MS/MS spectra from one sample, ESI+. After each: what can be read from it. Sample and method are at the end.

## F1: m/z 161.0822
79.0297(23) [C4H3N2+]
92.0507(7)
93.0452(57) [C5H5N2+]
94.0488(2)
95.0608(14) [C5H7N2+]
96.0448(23)
105.0339(11)
105.0708(4)
107.0620(5)
108.0569(5)
111.0557(11)
119.0605(22) [C7H7N2+]
120.0559(98) [C6H6N3+]
121.0646(23) [C6H7N3+•]
131.0505(5)
133.0662(5)
134.0713(17) [C7H8N3+]
161.0822(100) [C8H9N4+ precursor]
ID: Composition C8H9N4+; not identified further. (p = 1.00). Observed at 0.1 min.

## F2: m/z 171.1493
83.0503(2)
83.0861(16) [C6H11+]
87.0565(2)
89.0715(73) [C3H9N2O+]
93.0711(2)
95.0867(4)
97.0663(5)
97.1026(5)
99.0455(2)
107.0870(5)
111.0445(11)
111.0817(2)
125.0605(2)
125.0973(2)
139.0390(13)
143.0866(2)
153.0924(2)
171.1492(100) [C9H19N2O+ precursor]
ID: C9H19N2O+; most likely C9H18N2O as [M+H]+. No structure assigned. (p = 0.90). Observed at 0.1 min.
Chance of each structure for C9H18N2O [M+H]+: 0.25 3-Cyclohexyl-1,1-dimethylurea, CN(C)C(=O)NC1CCCCC1; 0.05 1-Cyclohexyl-3-ethylurea, CCNC(=O)NC1CCCCC1; 0.70 other

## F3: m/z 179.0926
93.0702(1)
95.0609(22) [C5H7N2+]
96.0640(2)
110.0716(2)
119.0496(2)
120.0559(4)
135.0804(1)
137.0822(100) [C6H9N4+]
138.0862(7)
147.0440(3)
161.0826(3)
179.0927(13) [C8H11N4O+ precursor]
ID: Composition C8H11N4O+; not identified further. (p = 1.00). Observed at 0.2 min.

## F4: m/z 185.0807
81.0710(4) [C6H9+]
83.0503(5) [C5H7O+]
83.0861(23) [C6H11+]
88.0220(31)
95.0865(5) [C7H11+]
97.0658(10) [C6H9O+]
97.1025(16)
125.0598(52) [C7H9O2+]
125.0974(4)
130.1239(5)
153.0546(100) [C8H9O3+]
154.0624(25) [C8H10O3+•]
155.0358(17)
157.0517(14)
169.0511(5)
170.0572(84) [C8H10O4+•]
171.0614(5)
185.0834(33)
ID: C9H13O4+; most likely C9H12O4 as [M+H]+. No structure assigned. Class: Phenols. (p = 0.98). Observed at 0.2 min.

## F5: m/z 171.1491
81.0712(2)
83.0500(1)
83.0861(15) [C6H11+]
87.0564(2)
89.0715(68) [C3H9N2O+]
90.0751(3)
93.0712(2)
95.0504(1)
95.0869(4)
97.0661(2)
97.1024(6)
99.0814(1)
107.0867(2)
111.0454(6)
111.0806(2)
125.0607(1)
139.0388(8)
171.1492(100) [C9H19N2O+ precursor]
ID: C9H19N2O+; most likely C9H18N2O as [M+H]+. No structure assigned. (p = 0.91). Observed at 0.2 min.
Chance of each structure for C9H18N2O [M+H]+: 0.25 3-Cyclohexyl-1,1-dimethylurea, CN(C)C(=O)NC1CCCCC1; 0.05 1-Cyclohexyl-3-ethylurea, CCNC(=O)NC1CCCCC1; 0.70 other

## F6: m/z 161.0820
79.0296(10) [C4H3N2+]
92.0500(9) [C6H6N+]
93.0452(50) [C5H5N2+]
94.0491(3)
95.0608(17) [C5H7N2+]
96.0449(20)
105.0340(4)
105.0450(3) [C6H5N2+]
107.0606(4) [C6H7N2+]
108.0559(6) [C5H6N3+]
111.0556(9)
119.0606(17) [C7H7N2+]
120.0558(79) [C6H6N3+]
121.0643(23) [C6H7N3+•]
134.0714(16) [C7H8N3+]
136.0523(4)
144.0572(3)
161.0821(100) [C8H9N4+ precursor]
ID: Composition C8H9N4+; not identified further. (p = 0.97). Observed at 0.3 min.

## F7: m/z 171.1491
79.0552(1)
83.0861(15) [C6H11+]
87.0567(1)
89.0714(74) [C3H9N2O+]
90.0752(1)
93.0714(1)
97.0660(1)
97.1024(4)
99.0450(1)
107.0866(1)
109.1028(1)
111.0455(6)
111.0817(1)
125.0972(1)
139.0295(1)
139.0389(7)
153.0927(2)
171.1491(100) [C9H19N2O+ precursor]
ID: C9H19N2O+; most likely C9H18N2O as [M+H]+. No structure assigned. (p = 0.91). Observed at 0.3 min.
Chance of each structure for C9H18N2O [M+H]+: 0.25 3-Cyclohexyl-1,1-dimethylurea, CN(C)C(=O)NC1CCCCC1; 0.05 1-Cyclohexyl-3-ethylurea, CCNC(=O)NC1CCCCC1; 0.70 other

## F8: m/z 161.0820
79.0296(11) [C4H3N2+]
92.0501(8) [C6H6N+]
93.0452(52) [C5H5N2+]
94.0415(3)
95.0608(15) [C5H7N2+]
96.0449(25)
105.0341(4)
105.0462(3)
105.0713(3)
107.0609(5) [C6H7N2+]
108.0559(5) [C5H6N3+]
111.0557(9)
119.0606(17) [C7H7N2+]
120.0558(81) [C6H6N3+]
121.0643(24) [C6H7N3+•]
134.0714(18) [C7H8N3+]
136.0523(4)
161.0822(100) [C8H9N4+ precursor]
ID: Composition C8H9N4+; not identified further. (p = 0.97). Observed at 0.4 min.

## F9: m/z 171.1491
81.0712(1)
83.0860(16) [C6H11+]
85.0293(1)
89.0715(81) [C3H9N2O+]
90.0752(2)
93.0712(1)
95.0869(2)
97.1023(5) [C7H13+]
99.0454(1)
107.0867(2)
109.1028(2)
111.0456(6)
111.0816(2)
125.0615(2)
125.0970(1)
135.1180(1)
139.0389(10)
171.1491(100) [C9H19N2O+ precursor]
ID: C9H19N2O+; most likely C9H18N2O as [M+H]+. No structure assigned. (p = 0.91). Observed at 0.4 min.
Chance of each structure for C9H18N2O [M+H]+: 0.25 3-Cyclohexyl-1,1-dimethylurea, CN(C)C(=O)NC1CCCCC1; 0.05 1-Cyclohexyl-3-ethylurea, CCNC(=O)NC1CCCCC1; 0.70 other

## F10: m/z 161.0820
79.0296(10) [C4H3N2+]
80.0507(3)
92.0499(9) [C6H6N+]
93.0451(51) [C5H5N2+]
94.0535(3)
95.0608(18) [C5H7N2+]
96.0448(20)
105.0339(4)
105.0449(3) [C6H5N2+]
107.0606(6) [C6H7N2+]
108.0559(7) [C5H6N3+]
111.0555(8)
119.0606(18) [C7H7N2+]
120.0558(80) [C6H6N3+]
121.0644(23) [C6H7N3+•]
134.0712(17) [C7H8N3+]
136.0509(4)
161.0821(100) [C8H9N4+ precursor]
ID: Composition C8H9N4+; not identified further. (p = 0.97). Observed at 0.5 min.

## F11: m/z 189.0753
76.0399(3)
86.0606(3)
86.0969(3)
87.0446(100) [C4H7O2+]
88.0479(5)
101.0600(3)
105.9633(3)
115.0392(72) [C5H7O3+]
116.0425(4)
121.9663(8)
128.0706(5)
133.0495(7) [C5H9O4+]
143.0702(6) [C7H11O3+]
144.1018(5)
154.0861(5)
171.0648(3)
172.0966(6)
189.0754(37) [C8H13O5+ precursor]
ID: Composition C8H13O5+; not identified further. (p = 0.99). Observed at 0.6 min.

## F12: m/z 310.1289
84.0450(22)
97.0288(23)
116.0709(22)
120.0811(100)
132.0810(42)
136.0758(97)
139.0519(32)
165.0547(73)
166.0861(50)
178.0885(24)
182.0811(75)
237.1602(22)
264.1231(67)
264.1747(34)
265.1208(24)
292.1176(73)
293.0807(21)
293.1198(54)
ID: No annotation. Observed at 0.6 min.

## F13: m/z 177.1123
81.0704(9) [C6H9+]
91.0545(4)
95.0859(8) [C7H11+]
97.0652(100) [C6H9O+]
98.0685(7)
103.0393(5) [C4H7O3+]
105.0700(3)
113.0598(3)
116.1072(9)
119.0493(12)
123.0806(11) [C8H11O+]
128.9508(4)
136.0757(3)
141.0909(79) [C8H13O2+]
142.0943(8)
146.0597(3)
146.9615(3)
147.0438(3)
ID: C8H17O4+; most likely C8H16O4 as [M+H]+. No structure assigned. (p = 0.96). Observed at 0.7 min.
Chance of each structure for C8H16O4 [M+H]+: 0.18 CC(O)C1(O)CCC(O)OC1C (in silico); 0.04 2,3-Dihydropyrenophorolic acid, CC(O)CCC(O)CCC(=O)O; 0.78 other

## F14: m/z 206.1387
76.0763(100) [C3H10NO+]
77.0797(4)
81.0704(2)
85.0653(5) [C5H9O+]
86.0607(3) [C4H8NO+]
87.0446(5)
95.0496(6) [C6H7O+]
102.0553(30) [C4H8NO2+]
103.0758(6) [C5H11O2+]
113.0600(3) [C6H9O2+]
124.0753(2) [C7H10NO+]
125.0599(4)
146.0601(2)
170.1174(21) [C9H16NO2+]
171.0650(4)
188.1280(40) [C9H18NO3+]
189.1311(6)
206.1383(92) [C9H20NO4+ precursor]
ID: Formula C9H19NO4, ion [M+H]+. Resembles Dexpanthenol (CC(C)(CO)C(O)C(=O)NCCCO) but not peak for peak; possibly an isomer. Class: Fatty Acyls. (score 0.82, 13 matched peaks). Observed at 0.7 min.

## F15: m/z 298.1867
87.0446(33) [C4H7O2+]
89.0602(38) [C4H9O2+]
103.0393(62) [C4H7O3+]
103.0755(5) [C5H11O2+]
114.0916(5)
121.0861(25) [C5H13O3+]
131.0704(25) [C6H11O3+]
133.0859(45)
147.0652(14) [C6H11O4+]
151.0982(5)
207.1225(46) [C9H19O5+]
208.1257(6)
219.1225(8) [C10H19O5+]
235.1174(34) [C10H19O6+]
237.1343(6) [C10H21O6+]
253.1030(4)
253.1280(100) [C10H21O7+]
254.1309(15)
ID: C12H28NO7+; most likely C12H24O7 as [M+NH4]+. No structure assigned. Class: Carboxylic acids and derivatives. (p = 0.96). Observed at 0.7 min.
Chance of each structure for C12H24O7 [M+NH4]+: 0.48 CCOC(=O)COCCOCCOCCOCCO; 0.52 other

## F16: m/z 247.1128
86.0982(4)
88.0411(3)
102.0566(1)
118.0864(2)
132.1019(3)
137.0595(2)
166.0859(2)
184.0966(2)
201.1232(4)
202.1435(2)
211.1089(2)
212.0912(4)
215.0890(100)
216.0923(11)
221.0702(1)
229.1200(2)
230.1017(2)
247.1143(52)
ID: No annotation. Observed at 0.7 min.

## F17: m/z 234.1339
86.0605(33) [C4H8NO+]
87.0446(42) [C4H7O2+]
88.0398(21) [C3H6NO2+]
89.0602(29) [C4H9O2+]
103.0394(40) [C4H7O3+]
106.0503(11) [C3H8NO3+]
113.0601(12) [C6H9O2+]
128.1072(11) [C7H14NO+]
131.0706(14) [C6H11O3+]
133.0860(19)
142.0863(11) [C7H12NO2+]
142.1227(26) [C8H16NO+]
174.1124(50) [C8H16NO3+]
181.0857(11) [C10H13O3+]
188.1281(100) [C9H18NO3+]
189.1316(12)
199.0996(11)
234.1363(14) [C10H20NO5+ precursor]
ID: C10H20NO5+; most likely C10H19NO5 as [M+H]+. No structure assigned. (p = 0.75). Observed at 0.8 min.

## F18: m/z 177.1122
79.0546(2)
81.0705(6) [C6H9+]
91.0546(4)
95.0860(7) [C7H11+]
97.0652(100) [C6H9O+]
98.0685(8)
105.0702(2)
116.1072(5)
119.0494(14)
123.0806(12) [C8H11O+]
128.9508(4)
135.9452(2)
136.0758(3)
137.0601(2)
141.0909(83) [C8H13O2+]
142.0945(9)
146.9611(3)
147.0438(2)
ID: C8H17O4+; most likely C8H16O4 as [M+H]+. No structure assigned. (p = 0.97). Observed at 0.8 min.
Chance of each structure for C8H16O4 [M+H]+: 0.18 CC(O)C1(O)CCC(O)OC1C (in silico); 0.04 2,3-Dihydropyrenophorolic acid, CC(O)CCC(O)CCC(=O)O; 0.78 other

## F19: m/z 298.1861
87.0446(26) [C4H7O2+]
89.0602(36) [C4H9O2+]
103.0394(59) [C4H7O3+]
103.0768(4)
114.0917(5)
116.0710(5)
121.0861(22) [C5H13O3+]
131.0703(23) [C6H11O3+]
133.0860(44)
147.0650(10) [C6H11O4+]
151.0966(5) [C6H15O4+]
207.1226(47) [C9H19O5+]
208.1262(6)
235.1175(29) [C10H19O6+]
236.1248(4)
253.1035(4)
253.1280(100) [C10H21O7+]
254.1317(13)
ID: C12H28NO7+; most likely C12H24O7 as [M+NH4]+. No structure assigned. Class: Carboxylic acids and derivatives. (p = 0.97). Observed at 0.8 min.
Chance of each structure for C12H24O7 [M+NH4]+: 0.48 CCOC(=O)COCCOCCOCCOCCO; 0.52 other

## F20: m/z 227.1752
79.0548(1) [C6H7+]
84.0449(2) [C4H6NO+]
96.0812(19) [C6H10N+]
97.0651(1)
97.0845(1)
113.1076(4) [C6H13N2+]
114.0916(14) [C6H12NO+]
115.0756(1) [C6H11O2+]
115.0948(1)
118.0864(2) [C5H12NO2+]
151.0753(1)
167.0697(1)
169.0858(1)
183.1128(4) [C9H15N2O2+]
209.1647(23) [C12H21N2O+]
210.1679(4)
227.1752(100) [C12H23N2O2+ precursor]
ID: Composition C12H23N2O2+; not identified further. (p = 0.99). Observed at 0.9 min.

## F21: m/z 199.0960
93.0703(27) [C7H9+]
95.0496(82) [C6H7O+]
97.0651(20) [C6H9O+]
99.0445(58) [C5H7O2+]
109.0651(27) [C7H9O+]
123.0442(49) [C7H7O2+]
135.0804(31) [C9H11O+]
136.0755(22)
137.0599(25) [C8H9O2+]
139.0754(40) [C8H11O2+]
140.0468(100) [C7H8O3+•]
141.0551(20) [C7H9O3+]
153.0305(20)
153.0910(24) [C9H13O2+]
154.0880(28)
155.0702(56) [C8H11O3+]
163.0750(22) [C10H11O2+]
164.0724(28)
ID: Composition C10H15O4+; not identified further. (p = 0.99). Observed at 0.9 min.

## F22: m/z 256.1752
81.0703(1)
86.0968(1)
87.0445(1)
89.0602(100) [C4H9O2+ (*CCOCCO)]
90.0635(6)
107.0705(2)
114.0553(2)
114.0916(2)
123.1169(3)
133.0859(68)
134.0892(6)
151.0964(7) [C6H15O4+ (*OCCOCCOCCO)]
177.1120(10) [C8H17O4+ (*CCOCCOCCOCCO)]
178.1154(1)
195.1226(4) [C8H19O5+ (*OCCOCCOCCOCCO)]
239.1487(75) [C10H23O6+]
240.1519(12)
241.1534(1)
ID: Best structure, with high confidence: pentaethylene glycol, OCCOCCOCCOCCOCCO (C10H22O6, [M+NH4]+). Class: Organooxygen compounds. (p = 0.91). Observed at 0.9 min.
Chance of each structure for C10H22O6 [M+NH4]+: 0.91 pentaethylene glycol, OCCOCCOCCOCCOCCO; 0.09 other

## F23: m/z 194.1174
84.0156(13)
89.0602(97)
97.0054(11)
107.0497(10) [C7H7O+]
107.0857(10) [C8H11+]
109.0414(16)
118.0465(45)
124.0407(8)
133.0860(31)
135.0441(34) [C8H7O2+]
135.0805(17) [C9H11O+]
149.0614(9)
149.0961(9) [C10H13O+]
151.0505(9)
151.0756(10) [C9H11O2+]
152.1088(9)
159.0688(10)
194.1175(100) [C11H16NO2+ precursor]
ID: Composition C11H16NO2+; not identified further. (p = 0.99). Observed at 1.0 min.

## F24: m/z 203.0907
83.0497(29) [C5H7O+]
101.0601(73) [C5H9O2+]
102.0633(5)
111.0443(100) [C6H7O2+]
112.0476(8)
123.0806(6) [C8H11O+]
129.0547(67) [C6H9O3+]
130.0579(6)
139.0753(4) [C8H11O2+]
142.0861(4)
146.0599(5)
147.0651(20) [C6H11O4+]
157.0859(5) [C8H13O3+]
159.0327(3)
167.0816(4)
185.0119(6)
188.0704(7)
203.0909(55) [C9H15O5+ precursor]
ID: Composition C9H15O5+; not identified further. (p = 1.00). Observed at 1.0 min.

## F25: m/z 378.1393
85.0298(9)
86.0973(3)
95.0504(8)
97.0294(3)
120.0821(3)
123.0442(17) [C7H7O2+]
137.0605(3)
140.0467(48) [C7H8O3+•]
145.0506(4)
155.0701(59) [C8H11O3+]
156.0755(7)
180.0877(4)
181.0517(10)
199.0599(100) [C9H11O5+]
200.0659(10)
251.0827(3)
283.1785(8)
319.1148(25)
ID: Glucosyringic acid, COc1cc(C(=O)O)cc(OC)c1OC1OC(CO)C(O)C(O)C1O or a close isomer (C15H20O10, [M+NH4]+). Class: Tannins. (p = 0.93). Observed at 1.0 min.
Chance of each structure for C15H20O10 [M+NH4]+: 0.40 Glucosyringic acid, COc1cc(C(=O)O)cc(OC)c1OC1OC(CO)C(O)C(O)C1O; 0.12 Benzoic acid + 1O, 2MeO, O-Hex, COc1cc(C(=O)OC2OC(CO)C(O)C(O)C2O)cc(OC)c1O; 0.48 other

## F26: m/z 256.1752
81.0705(1)
87.0446(2)
89.0602(100) [C4H9O2+ (*CCOCCO)]
90.0634(5)
107.0705(2)
123.1170(5) [C9H15+]
133.0860(68)
134.0893(6)
151.0964(6) [C6H15O4+ (*OCCOCCOCCO)]
177.1120(11) [C8H17O4+ (*CCOCCOCCOCCO)]
178.1150(1)
195.1225(5) [C8H19O5+ (*OCCOCCOCCOCCO)]
239.1487(76) [C10H23O6+]
240.1521(11)
241.1541(1)
ID: Best structure, with high confidence: pentaethylene glycol, OCCOCCOCCOCCOCCO (C10H22O6, [M+NH4]+). Class: Organooxygen compounds. (p = 0.91). Observed at 1.0 min.
Chance of each structure for C10H22O6 [M+NH4]+: 0.91 pentaethylene glycol, OCCOCCOCCOCCOCCO; 0.09 other

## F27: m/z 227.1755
79.0547(1)
84.0449(14) [C4H6NO+]
86.0969(1)
96.0812(5) [C6H10N+]
113.1078(1)
114.0916(100) [C6H12NO+]
115.0949(8)
116.0708(2)
118.0864(13) [C5H12NO2+]
123.0805(1)
125.0600(1)
138.0913(2)
151.0753(2)
155.1177(2)
169.0858(2)
183.1128(24) [C9H15N2O2+]
209.1651(6) [C12H21N2O+]
227.1752(27) [C12H23N2O2+ precursor]
ID: Composition C12H23N2O2+; not identified further. (p = 0.96). Observed at 1.1 min.

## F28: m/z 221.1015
83.0497(22) [C5H7O+]
101.0601(100) [C5H9O2+]
102.0634(6)
111.0444(92) [C6H7O2+]
112.0477(7)
120.0810(2)
123.0807(5) [C8H11O+]
129.0547(71) [C6H9O3+]
130.0579(5)
139.0752(2)
147.0651(32) [C6H11O4+]
148.0684(3)
157.0860(3)
166.0862(2)
185.0809(3)
203.0913(54) [C9H15O5+]
203.1179(2)
204.0945(6)
ID: Composition C9H17O6+; not identified further. (p = 1.00). Observed at 1.1 min.

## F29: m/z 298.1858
87.0445(26) [C4H7O2+]
89.0602(39) [C4H9O2+]
103.0393(66) [C4H7O3+]
103.0755(5) [C5H11O2+]
114.0916(9)
121.0860(24) [C5H13O3+]
131.0703(22) [C6H11O3+]
133.0860(49)
147.0651(14) [C6H11O4+]
151.0963(5) [C6H15O4+]
207.1226(47) [C9H19O5+]
208.1268(5)
235.1176(28) [C10H19O6+]
253.1036(4)
253.1280(100) [C10H21O7+]
254.1311(16)
277.0592(8)
298.1871(9) [C12H28NO7+ precursor]
ID: C12H28NO7+; most likely C12H24O7 as [M+NH4]+. No structure assigned. Class: Carboxylic acids and derivatives. (p = 0.97). Observed at 1.1 min.
Chance of each structure for C12H24O7 [M+NH4]+: 0.48 CCOC(=O)COCCOCCOCCOCCO; 0.52 other

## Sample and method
Listed for the study as a whole: Homo sapiens, environmental samples
Instrument: Orbitrap (Q-Exactive)
Preparation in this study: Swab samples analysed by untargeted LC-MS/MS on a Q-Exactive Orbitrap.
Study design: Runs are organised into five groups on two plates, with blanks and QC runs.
Material: swab
Repository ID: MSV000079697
